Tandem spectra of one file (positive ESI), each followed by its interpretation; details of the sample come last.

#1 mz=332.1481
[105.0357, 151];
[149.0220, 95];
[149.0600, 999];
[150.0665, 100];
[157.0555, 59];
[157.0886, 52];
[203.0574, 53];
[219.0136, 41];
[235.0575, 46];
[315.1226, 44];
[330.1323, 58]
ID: [M+NH4]+ of C18H18O5: Diethylene glycol dibenzoate, O=C(OCCOCCOC(=O)c1ccccc1)c1ccccc1. Estimated probability 0.94. Observed at 53 s.
Candidates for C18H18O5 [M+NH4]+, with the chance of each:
- 94% Diethylene glycol dibenzoate, O=C(OCCOCCOC(=O)c1ccccc1)c1ccccc1
- 6% none of these

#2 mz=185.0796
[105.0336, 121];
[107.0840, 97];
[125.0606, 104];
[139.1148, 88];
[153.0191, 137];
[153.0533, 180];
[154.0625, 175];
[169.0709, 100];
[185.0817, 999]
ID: Likely formula C9H12O4 ([M+H]+, ion C9H13O4+). Estimated probability 0.97. Observed at 136 s.
Candidates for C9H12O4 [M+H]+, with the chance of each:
- 26% 3,4,5-Trimethoxyphenol, COc1cc(O)cc(OC)c1OC
- 4% 2,4,6-Trimethoxyphenol, COc1cc(OC)c(O)c(OC)c1
- 70% none of these

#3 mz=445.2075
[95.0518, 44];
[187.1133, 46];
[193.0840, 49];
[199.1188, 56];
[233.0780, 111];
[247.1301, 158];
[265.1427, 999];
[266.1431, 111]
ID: [M+H]+ of C21H32O10; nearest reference CC(C=CC1(O)C2(C)COC1(C)CC(OC1OC(CO)C(O)C(O)C1O)C2)=CC(=O)O, or a close isomer. Observed at 150 s.

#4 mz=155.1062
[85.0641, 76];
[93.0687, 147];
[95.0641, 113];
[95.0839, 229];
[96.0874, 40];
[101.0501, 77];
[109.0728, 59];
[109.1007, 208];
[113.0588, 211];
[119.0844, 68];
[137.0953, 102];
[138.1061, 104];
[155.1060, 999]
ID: Composition C9H15O2+; not identified further. Estimated probability 1.00. Observed at 213 s.

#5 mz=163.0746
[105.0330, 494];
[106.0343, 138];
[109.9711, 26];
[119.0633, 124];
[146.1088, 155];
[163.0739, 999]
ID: Composition C10H11O2+; not identified further. May be an in-source fragment. Estimated probability 0.95. Observed at 233 s.

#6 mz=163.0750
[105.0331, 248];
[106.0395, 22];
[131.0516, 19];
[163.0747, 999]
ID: Composition C10H11O2+; not identified further. May be an in-source fragment. Estimated probability 0.92. Observed at 237 s.

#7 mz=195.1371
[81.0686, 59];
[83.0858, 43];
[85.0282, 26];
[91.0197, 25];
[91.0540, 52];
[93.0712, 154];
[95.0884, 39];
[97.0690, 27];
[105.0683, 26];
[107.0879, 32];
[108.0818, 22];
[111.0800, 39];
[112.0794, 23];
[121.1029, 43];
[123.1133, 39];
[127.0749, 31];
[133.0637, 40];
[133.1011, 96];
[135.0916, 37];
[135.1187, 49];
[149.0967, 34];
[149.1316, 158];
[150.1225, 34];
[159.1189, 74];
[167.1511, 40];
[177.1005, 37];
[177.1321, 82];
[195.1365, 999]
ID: Composition C12H19O2+; not identified further. Estimated probability 1.00. Observed at 248 s.

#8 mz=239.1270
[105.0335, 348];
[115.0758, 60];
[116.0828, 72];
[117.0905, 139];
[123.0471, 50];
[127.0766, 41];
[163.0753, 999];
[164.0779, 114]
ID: Likely formula C13H18O4 ([M+H]+, ion C13H19O4+). Class: Benzene and substituted derivatives. Estimated probability 0.97. Observed at 256 s.
Candidates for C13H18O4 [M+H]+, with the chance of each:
- 30% 1-(2-hydroxypropoxy)propan-2-yl benzoate, CC(O)COCC(C)OC(=O)c1ccccc1
- 12% 3-(3-hydroxypropoxy)propyl benzoate, O=C(OCCCOCCCO)c1ccccc1
- 6% 2-(2-hydroxypropoxy)propyl benzoate, CC(O)COC(C)COC(=O)c1ccccc1
- 6% 1-(1-hydroxypropan-2-yloxy)propan-2-yl benzoate, CC(CO)OCC(C)OC(=O)c1ccccc1
- 3% 2-(1-hydroxypropan-2-yloxy)propyl benzoate, CC(CO)OC(C)COC(=O)c1ccccc1
- 43% none of these

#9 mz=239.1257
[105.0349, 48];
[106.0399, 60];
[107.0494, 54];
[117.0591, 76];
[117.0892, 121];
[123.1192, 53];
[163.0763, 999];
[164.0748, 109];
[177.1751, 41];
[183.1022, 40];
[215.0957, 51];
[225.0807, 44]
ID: Likely formula C13H18O4 ([M+H]+, ion C13H19O4+). Estimated probability 0.96. Observed at 302 s.
Candidates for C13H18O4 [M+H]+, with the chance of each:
- 30% 1-(2-hydroxypropoxy)propan-2-yl benzoate, CC(O)COCC(C)OC(=O)c1ccccc1
- 12% 3-(3-hydroxypropoxy)propyl benzoate, O=C(OCCCOCCCO)c1ccccc1
- 6% 2-(2-hydroxypropoxy)propyl benzoate, CC(O)COC(C)COC(=O)c1ccccc1
- 6% 1-(1-hydroxypropan-2-yloxy)propan-2-yl benzoate, CC(CO)OCC(C)OC(=O)c1ccccc1
- 3% 2-(1-hydroxypropan-2-yloxy)propyl benzoate, CC(CO)OC(C)COC(=O)c1ccccc1
- 43% none of these

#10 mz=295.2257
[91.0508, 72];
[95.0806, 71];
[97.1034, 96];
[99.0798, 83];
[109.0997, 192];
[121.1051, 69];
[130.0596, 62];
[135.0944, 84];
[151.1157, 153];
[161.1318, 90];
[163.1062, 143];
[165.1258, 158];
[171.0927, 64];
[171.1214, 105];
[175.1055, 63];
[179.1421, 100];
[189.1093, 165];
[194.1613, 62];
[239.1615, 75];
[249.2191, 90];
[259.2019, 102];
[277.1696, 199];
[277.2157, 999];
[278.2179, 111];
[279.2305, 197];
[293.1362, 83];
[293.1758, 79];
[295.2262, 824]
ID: Composition C18H31O3+; not identified further. Estimated probability 1.00. Observed at 313 s.

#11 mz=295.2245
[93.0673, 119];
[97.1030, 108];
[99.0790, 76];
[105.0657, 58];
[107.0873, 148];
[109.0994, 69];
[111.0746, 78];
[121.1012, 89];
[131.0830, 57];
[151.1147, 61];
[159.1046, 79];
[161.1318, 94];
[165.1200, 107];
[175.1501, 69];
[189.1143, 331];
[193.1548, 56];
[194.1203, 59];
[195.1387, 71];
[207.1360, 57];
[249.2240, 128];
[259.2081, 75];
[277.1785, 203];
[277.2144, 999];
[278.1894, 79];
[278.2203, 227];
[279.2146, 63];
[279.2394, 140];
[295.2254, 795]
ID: Composition C18H31O3+; not identified further. Estimated probability 0.98. Observed at 314 s.

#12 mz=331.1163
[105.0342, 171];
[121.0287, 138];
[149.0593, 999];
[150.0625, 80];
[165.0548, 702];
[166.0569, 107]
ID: Likely formula C18H18O6 ([M+H]+, ion C18H19O6+). Estimated probability 0.95. Observed at 334 s.
Candidates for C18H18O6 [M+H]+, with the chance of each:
- 15% O=C(OCCOCCOC(=O)c1ccc(O)cc1)c1ccccc1 (in silico)
- 3% O=C(OCCOCCOC(=O)c1ccccc1O)c1ccccc1 (in silico)
- 82% none of these

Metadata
Source given for the study: environmental samples
Instrument: maXis
Run details: treatment: cadaver decomposition; method: reverse phase C18, positive ESI, maXis II; setting: temperate forest facility; material: soil swab near human cadaver
Data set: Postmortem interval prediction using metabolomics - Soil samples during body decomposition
